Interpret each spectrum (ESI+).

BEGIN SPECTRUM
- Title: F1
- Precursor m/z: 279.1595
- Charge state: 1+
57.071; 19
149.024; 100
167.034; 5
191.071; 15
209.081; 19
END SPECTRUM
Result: Ion C16H23O4+, likely [M+H]+ of C16H22O4; structure open. Class: Benzene and substituted derivatives. (p = 0.96). Elutes at 15.5 min. Energy setting: 27.5.
Candidates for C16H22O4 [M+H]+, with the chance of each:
  2-O-pentan-2-yl 1-O-propyl benzene-1,2-dicarboxylate, CCCOC(=O)c1ccccc1C(=O)OC(C)CCC: 6%
  Dibutyl phthalate, CCCCOC(=O)c1ccccc1C(=O)OCCCC: 4%
  Diisobutyl phthalate, CC(C)COC(=O)c1ccccc1C(=O)OCC(C)C: 3%
  not listed: 87%
Fragment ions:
  57.071 C4H9+
  149.024 C8H5O3+
  167.034 C8H7O4+
  191.071 C11H11O3+ (C5H12O lost)
  209.081 C11H13O4+ (C5H10 lost)

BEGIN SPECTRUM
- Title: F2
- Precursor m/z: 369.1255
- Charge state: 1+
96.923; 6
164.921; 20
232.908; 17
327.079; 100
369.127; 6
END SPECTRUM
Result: Ion C21H22O4P+, likely [M+H]+ of C21H21O4P; structure open. Class: Organic phosphoric acids and derivatives. (p = 0.97). Elutes at 15.5 min. Energy setting: 27.5.
Candidates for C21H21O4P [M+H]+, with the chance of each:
  2-Isopropylphenyl diphenyl phosphate, CC(C)c1ccccc1OP(=O)(Oc1ccccc1)Oc1ccccc1: 24%
  diphenyl (4-propan-2-ylphenyl) phosphate, CC(C)c1ccc(OP(=O)(Oc2ccccc2)Oc2ccccc2)cc1: 7%
  not listed: 69%
Fragment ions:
  327.079 C18H16O4P+ (C3H6 lost)
  369.127 C21H22O4P+ (precursor)

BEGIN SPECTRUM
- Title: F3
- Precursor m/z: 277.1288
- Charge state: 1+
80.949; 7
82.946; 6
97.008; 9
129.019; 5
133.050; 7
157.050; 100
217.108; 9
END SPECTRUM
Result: [M+H]+, C12H20O7, CCOC(=O)CC(O)(CC(=O)OCC)C(=O)OCC, Triethyl citrate [level 2]. Class: Carboxylic acids and derivatives. Elutes at 15.5 min. Energy setting: 27.5.
Fragment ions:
  129.019 C5H5O4+
  133.050 C5H9O4+
  157.050 C7H9O4+

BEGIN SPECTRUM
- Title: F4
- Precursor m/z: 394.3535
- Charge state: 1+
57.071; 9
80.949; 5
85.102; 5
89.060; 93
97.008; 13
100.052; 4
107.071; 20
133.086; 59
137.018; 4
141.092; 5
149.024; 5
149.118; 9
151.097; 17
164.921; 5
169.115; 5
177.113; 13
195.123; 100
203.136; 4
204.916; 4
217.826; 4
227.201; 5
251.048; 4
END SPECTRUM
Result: Ion C21H48NO5+, likely [M+NH4]+ of C21H44O5; structure open. Class: Organooxygen compounds. (p = 0.95). Elutes at 15.6 min. Energy setting: 27.5.
Candidates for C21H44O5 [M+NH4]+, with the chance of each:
  2-[2-[2-(2-tridecoxyethoxy)ethoxy]ethoxy]ethanol, CCCCCCCCCCCCCOCCOCCOCCOCCO: 13%
  2-[2-[2-(2-tridecan-7-yloxyethoxy)ethoxy]ethoxy]ethanol, CCCCCCC(CCCCCC)OCCOCCOCCOCCO: 6%
  CCCCCCCCCCCC(C)OCCOCCOCCOCCO (in silico): 4%
  not listed: 77%
Fragment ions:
  57.071 C4H9+
  85.102 C6H13+
  107.071 C4H11O3+
  141.092 C8H13O2+
  149.118 C7H17O3+
  151.097 C6H15O4+
  195.123 C8H19O5+

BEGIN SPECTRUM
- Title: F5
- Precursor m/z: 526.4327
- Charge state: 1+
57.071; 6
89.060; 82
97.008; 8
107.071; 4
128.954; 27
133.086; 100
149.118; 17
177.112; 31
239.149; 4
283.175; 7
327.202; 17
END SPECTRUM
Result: Ion C27H60NO8+, likely [M+NH4]+ of C27H56O8; structure open. Class: Organooxygen compounds. (p = 0.92). Elutes at 15.6 min. Energy setting: 27.5.
Candidates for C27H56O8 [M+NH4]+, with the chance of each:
  CCCCCCCCCCCCCOCCOCCOCCOCCOCCOCCOCCO: 27%
  CC(C)CCCCCCCCCCOCCOCCOCCOCCOCCOCCOCCO: 7%
  CCCCCCCCCCCC(C)OCCOCCOCCOCCOCCOCCOCCO (in silico): 4%
  not listed: 62%
Fragment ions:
  57.071 C4H9+
  107.071 C4H11O3+
  149.118 C7H17O3+
  239.149 C10H23O6+
  283.175 C12H27O7+
  327.202 C14H31O8+

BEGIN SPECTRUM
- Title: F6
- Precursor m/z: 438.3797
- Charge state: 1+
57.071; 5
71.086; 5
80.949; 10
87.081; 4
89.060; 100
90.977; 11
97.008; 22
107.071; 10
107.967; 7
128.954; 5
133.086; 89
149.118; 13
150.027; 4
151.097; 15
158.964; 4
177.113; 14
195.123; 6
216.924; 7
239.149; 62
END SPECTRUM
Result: Ion C23H52NO6+, likely [M+NH4]+ of C23H48O6; structure open. Class: Organooxygen compounds. (p = 0.91). Elutes at 15.6 min. Energy setting: 27.5.
Candidates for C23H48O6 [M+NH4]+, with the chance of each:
  2-[2-[2-[2-(2-tridecoxyethoxy)ethoxy]ethoxy]ethoxy]ethanol, CCCCCCCCCCCCCOCCOCCOCCOCCOCCO: 30%
  CCCCCCCCCCCC(C)OCCOCCOCCOCCOCCO (in silico): 7%
  not listed: 63%
Fragment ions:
  57.071 C4H9+
  71.086 C5H11+
  87.081 C5H11O+
  107.071 C4H11O3+
  149.118 C7H17O3+
  151.097 C6H15O4+
  195.123 C8H19O5+
  239.149 C10H23O6+

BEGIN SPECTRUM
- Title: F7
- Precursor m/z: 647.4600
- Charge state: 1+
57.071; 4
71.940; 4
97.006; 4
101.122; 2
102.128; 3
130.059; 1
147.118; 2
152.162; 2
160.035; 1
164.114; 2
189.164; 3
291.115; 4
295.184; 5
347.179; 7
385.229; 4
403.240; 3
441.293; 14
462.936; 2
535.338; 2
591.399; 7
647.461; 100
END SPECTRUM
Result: Ion formula C42H64O3P+; adduct and structure open. Class: Benzene and substituted derivatives. (p = 0.92). Elutes at 15.6 min. Energy setting: 27.5.
Candidates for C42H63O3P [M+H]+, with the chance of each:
  Irgafos 168, CC(C)(C)c1ccc(OP(Oc2ccc(C(C)(C)C)cc2C(C)(C)C)Oc2ccc(C(C)(C)C)cc2C(C)(C)C)c(C(C)(C)C)c1: 36%
  tris(2,6-ditert-butylphenyl) phosphite, CC(C)(C)c1cccc(C(C)(C)C)c1OP(Oc1c(C(C)(C)C)cccc1C(C)(C)C)Oc1c(C(C)(C)C)cccc1C(C)(C)C: 7%
  not listed: 57%
Fragment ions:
  57.071 C4H9+
  147.118 C11H15+
  189.164 C14H21+
  291.115 C16H20O3P+
  347.179 C20H28O3P+
  403.240 C24H36O3P+
  591.399 C38H56O3P+ (C4H8 lost)
  647.461 C42H64O3P+ (precursor)

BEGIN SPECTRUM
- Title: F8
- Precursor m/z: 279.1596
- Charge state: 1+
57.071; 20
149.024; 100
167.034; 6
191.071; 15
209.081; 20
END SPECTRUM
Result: Ion C16H23O4+, likely [M+H]+ of C16H22O4; structure open. Class: Benzene and substituted derivatives. (p = 0.96). Elutes at 15.6 min. Energy setting: 27.5.
Candidates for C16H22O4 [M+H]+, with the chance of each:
  2-O-pentan-2-yl 1-O-propyl benzene-1,2-dicarboxylate, CCCOC(=O)c1ccccc1C(=O)OC(C)CCC: 6%
  Dibutyl phthalate, CCCCOC(=O)c1ccccc1C(=O)OCCCC: 4%
  Diisobutyl phthalate, CC(C)COC(=O)c1ccccc1C(=O)OCC(C)C: 3%
  not listed: 87%
Fragment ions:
  57.071 C4H9+
  149.024 C8H5O3+
  167.034 C8H7O4+
  191.071 C11H11O3+ (C5H12O lost)
  209.081 C11H13O4+ (C5H10 lost)

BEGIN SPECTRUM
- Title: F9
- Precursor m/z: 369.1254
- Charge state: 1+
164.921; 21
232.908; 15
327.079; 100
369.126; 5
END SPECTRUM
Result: Ion C21H22O4P+, likely [M+H]+ of C21H21O4P; structure open. Class: Organic phosphoric acids and derivatives. (p = 0.97). Elutes at 15.7 min. Energy setting: 27.5.
Candidates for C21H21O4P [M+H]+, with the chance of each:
  2-Isopropylphenyl diphenyl phosphate, CC(C)c1ccccc1OP(=O)(Oc1ccccc1)Oc1ccccc1: 24%
  diphenyl (4-propan-2-ylphenyl) phosphate, CC(C)c1ccc(OP(=O)(Oc2ccccc2)Oc2ccccc2)cc1: 7%
  not listed: 69%
Fragment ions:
  327.079 C18H16O4P+ (C3H6 lost)
  369.126 C21H22O4P+ (precursor)

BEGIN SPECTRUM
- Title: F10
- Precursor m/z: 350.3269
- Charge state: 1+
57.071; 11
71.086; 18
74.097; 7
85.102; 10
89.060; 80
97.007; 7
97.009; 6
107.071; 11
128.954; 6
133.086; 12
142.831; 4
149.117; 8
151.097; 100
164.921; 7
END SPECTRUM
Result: Ion C19H44NO4+, likely [M+NH4]+ of C19H40O4; structure open. Class: Organooxygen compounds. (p = 0.92). Elutes at 15.7 min. Energy setting: 27.5.
Candidates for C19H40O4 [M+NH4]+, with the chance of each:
  2-[2-(2-tridecoxyethoxy)ethoxy]ethanol, CCCCCCCCCCCCCOCCOCCOCCO: 50%
  2-[2-(2-tridecan-2-yloxyethoxy)ethoxy]ethanol, CCCCCCCCCCCC(C)OCCOCCOCCO: 7%
  2-[2-[2-(11-methyldodecoxy)ethoxy]ethoxy]ethanol, CC(C)CCCCCCCCCCOCCOCCOCCO: 3%
  not listed: 40%
Fragment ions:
  57.071 C4H9+
  71.086 C5H11+
  85.102 C6H13+
  107.071 C4H11O3+
  149.117 C7H17O3+
  151.097 C6H15O4+

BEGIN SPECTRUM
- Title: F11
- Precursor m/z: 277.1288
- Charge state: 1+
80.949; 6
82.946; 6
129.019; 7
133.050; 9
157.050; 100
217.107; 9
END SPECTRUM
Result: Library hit: Triethyl citrate; C12H20O7; [M+H]+; CCOC(=O)CC(O)(CC(=O)OCC)C(=O)OCC. Elutes at 15.7 min. Energy setting: 27.5.
Fragment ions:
  129.019 C5H5O4+
  133.050 C5H9O4+
  157.050 C7H9O4+

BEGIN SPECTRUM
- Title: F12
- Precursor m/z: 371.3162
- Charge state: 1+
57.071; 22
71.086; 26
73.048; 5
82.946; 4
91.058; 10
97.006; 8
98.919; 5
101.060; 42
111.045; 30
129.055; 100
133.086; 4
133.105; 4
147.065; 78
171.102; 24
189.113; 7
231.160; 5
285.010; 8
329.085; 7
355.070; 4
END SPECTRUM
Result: Formula C22H42O4, ion [M+H]+. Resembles Di(2-ethylhexyl) adipate (CCCCC(CC)COC(=O)CCCCC(=O)OCC(CC)CCCC) but not peak for peak; possibly an isomer. Elutes at 15.8 min. Energy setting: 27.5.
Fragment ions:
  57.071 C4H9+
  71.086 C5H11+
  101.060 C5H9O2+
  111.045 C6H7O2+
  129.055 C6H9O3+
  147.065 C6H11O4+

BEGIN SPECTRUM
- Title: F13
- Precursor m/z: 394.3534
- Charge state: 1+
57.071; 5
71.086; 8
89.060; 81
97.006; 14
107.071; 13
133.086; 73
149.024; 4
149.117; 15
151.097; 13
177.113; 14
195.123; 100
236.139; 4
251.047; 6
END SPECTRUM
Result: Ion C21H48NO5+, likely [M+NH4]+ of C21H44O5; structure open. (p = 0.96). Elutes at 15.8 min. Energy setting: 27.5.
Candidates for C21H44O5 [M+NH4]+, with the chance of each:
  2-[2-[2-(2-tridecoxyethoxy)ethoxy]ethoxy]ethanol, CCCCCCCCCCCCCOCCOCCOCCOCCO: 13%
  2-[2-[2-(2-tridecan-7-yloxyethoxy)ethoxy]ethoxy]ethanol, CCCCCCC(CCCCCC)OCCOCCOCCOCCO: 6%
  CCCCCCCCCCCC(C)OCCOCCOCCOCCO (in silico): 4%
  not listed: 77%
Fragment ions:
  57.071 C4H9+
  71.086 C5H11+
  107.071 C4H11O3+
  149.117 C7H17O3+
  151.097 C6H15O4+
  195.123 C8H19O5+

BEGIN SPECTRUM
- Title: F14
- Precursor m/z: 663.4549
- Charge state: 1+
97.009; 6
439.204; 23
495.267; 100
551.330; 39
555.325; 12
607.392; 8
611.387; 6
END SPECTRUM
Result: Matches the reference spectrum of Tris(2,4-di-tert-butylphenyl)phosphate. Formula C42H63O4P, ion [M+H]+, structure CC(C)(C)c1ccc(OP(=O)(Oc2ccc(C(C)(C)C)cc2C(C)(C)C)Oc2ccc(C(C)(C)C)cc2C(C)(C)C)c(C(C)(C)C)c1. Elutes at 15.8 min. Energy setting: 27.5.
Fragment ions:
  439.204 C26H32O4P+
  495.267 C30H40O4P+
  551.330 C34H48O4P+
  607.392 C38H56O4P+ (C4H8 lost)

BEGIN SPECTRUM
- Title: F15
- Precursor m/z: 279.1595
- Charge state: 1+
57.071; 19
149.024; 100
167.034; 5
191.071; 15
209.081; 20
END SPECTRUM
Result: Ion C16H23O4+, likely [M+H]+ of C16H22O4; structure open. Class: Benzene and substituted derivatives. (p = 0.96). Elutes at 15.8 min. Energy setting: 27.5.
Candidates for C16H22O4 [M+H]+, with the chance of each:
  2-O-pentan-2-yl 1-O-propyl benzene-1,2-dicarboxylate, CCCOC(=O)c1ccccc1C(=O)OC(C)CCC: 6%
  Dibutyl phthalate, CCCCOC(=O)c1ccccc1C(=O)OCCCC: 4%
  Diisobutyl phthalate, CC(C)COC(=O)c1ccccc1C(=O)OCC(C)C: 3%
  not listed: 87%
Fragment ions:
  57.071 C4H9+
  149.024 C8H5O3+
  167.034 C8H7O4+
  191.071 C11H11O3+ (C5H12O lost)
  209.081 C11H13O4+ (C5H10 lost)

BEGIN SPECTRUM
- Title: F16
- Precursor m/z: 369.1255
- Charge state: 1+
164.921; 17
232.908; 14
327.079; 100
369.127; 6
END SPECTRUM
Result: Ion C21H22O4P+, likely [M+H]+ of C21H21O4P; structure open. (p = 0.97). Elutes at 15.9 min. Energy setting: 27.5.
Candidates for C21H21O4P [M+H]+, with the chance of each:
  2-Isopropylphenyl diphenyl phosphate, CC(C)c1ccccc1OP(=O)(Oc1ccccc1)Oc1ccccc1: 24%
  diphenyl (4-propan-2-ylphenyl) phosphate, CC(C)c1ccc(OP(=O)(Oc2ccccc2)Oc2ccccc2)cc1: 7%
  not listed: 69%
Fragment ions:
  327.079 C18H16O4P+ (C3H6 lost)
  369.127 C21H22O4P+ (precursor)

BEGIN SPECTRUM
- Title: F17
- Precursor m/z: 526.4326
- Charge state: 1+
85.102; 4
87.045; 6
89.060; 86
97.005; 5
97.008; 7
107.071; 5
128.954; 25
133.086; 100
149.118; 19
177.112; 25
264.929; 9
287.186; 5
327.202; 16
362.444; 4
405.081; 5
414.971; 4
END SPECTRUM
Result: Ion C27H60NO8+, likely [M+NH4]+ of C27H56O8; structure open. Class: Organooxygen compounds. (p = 0.91). Elutes at 15.9 min. Energy setting: 27.5.
Candidates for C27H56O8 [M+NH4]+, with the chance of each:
  CCCCCCCCCCCCCOCCOCCOCCOCCOCCOCCOCCO: 27%
  CC(C)CCCCCCCCCCOCCOCCOCCOCCOCCOCCOCCO: 7%
  CCCCCCCCCCCC(C)OCCOCCOCCOCCOCCOCCOCCO (in silico): 4%
  not listed: 62%
Fragment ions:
  85.102 C6H13+
  87.045 C4H7O2+
  107.071 C4H11O3+
  149.118 C7H17O3+
  287.186 C15H27O5+
  327.202 C14H31O8+

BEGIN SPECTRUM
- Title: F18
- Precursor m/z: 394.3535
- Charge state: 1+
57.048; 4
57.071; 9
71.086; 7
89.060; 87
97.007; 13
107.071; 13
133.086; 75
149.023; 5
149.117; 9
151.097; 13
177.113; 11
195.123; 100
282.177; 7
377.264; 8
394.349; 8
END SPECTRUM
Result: Ion C21H48NO5+, likely [M+NH4]+ of C21H44O5; structure open. Class: Organooxygen compounds. (p = 0.97). Elutes at 15.9 min. Energy setting: 27.5.
Candidates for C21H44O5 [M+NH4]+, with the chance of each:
  2-[2-[2-(2-tridecoxyethoxy)ethoxy]ethoxy]ethanol, CCCCCCCCCCCCCOCCOCCOCCOCCO: 13%
  2-[2-[2-(2-tridecan-7-yloxyethoxy)ethoxy]ethoxy]ethanol, CCCCCCC(CCCCCC)OCCOCCOCCOCCO: 6%
  CCCCCCCCCCCC(C)OCCOCCOCCOCCO (in silico): 4%
  not listed: 77%
Fragment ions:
  57.071 C4H9+
  71.086 C5H11+
  107.071 C4H11O3+
  149.117 C7H17O3+
  151.097 C6H15O4+
  195.123 C8H19O5+

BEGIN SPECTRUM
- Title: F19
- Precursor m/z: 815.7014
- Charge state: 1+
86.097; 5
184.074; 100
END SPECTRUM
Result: Level 3: SM 42:1;O2 | C47H95N2O6P | [M+H]+. Elutes at 15.9 min. Energy setting: 27.5.
Fragment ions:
  86.097 C5H12N+
  184.074 C5H15NO4P+

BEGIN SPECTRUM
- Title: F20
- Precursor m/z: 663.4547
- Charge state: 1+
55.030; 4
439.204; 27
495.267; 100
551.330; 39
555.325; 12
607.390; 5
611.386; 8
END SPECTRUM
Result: Neutral formula C42H63O4P ([M+H]+); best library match Tris(2,4-di-tert-butylphenyl)phosphate, SMILES CC(C)(C)c1ccc(OP(=O)(Oc2ccc(C(C)(C)C)cc2C(C)(C)C)Oc2ccc(C(C)(C)C)cc2C(C)(C)C)c(C(C)(C)C)c1. Compound class: Organic phosphoric acids and derivatives. Elutes at 16.0 min. Energy setting: 27.5.
Fragment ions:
  439.204 C26H32O4P+
  495.267 C30H40O4P+
  551.330 C34H48O4P+

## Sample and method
Sample origin: Homo sapiens
Acquired on: Thermo Q Exactive Orbitrap
This injection: material: Adipocyte spheroids; treatment: adipogenic differentiation cocktail; extract: ACN phase; strain: TERT-hWA; method: ACN phase; reversed phase C18; positive mode; time: day 19
Dataset: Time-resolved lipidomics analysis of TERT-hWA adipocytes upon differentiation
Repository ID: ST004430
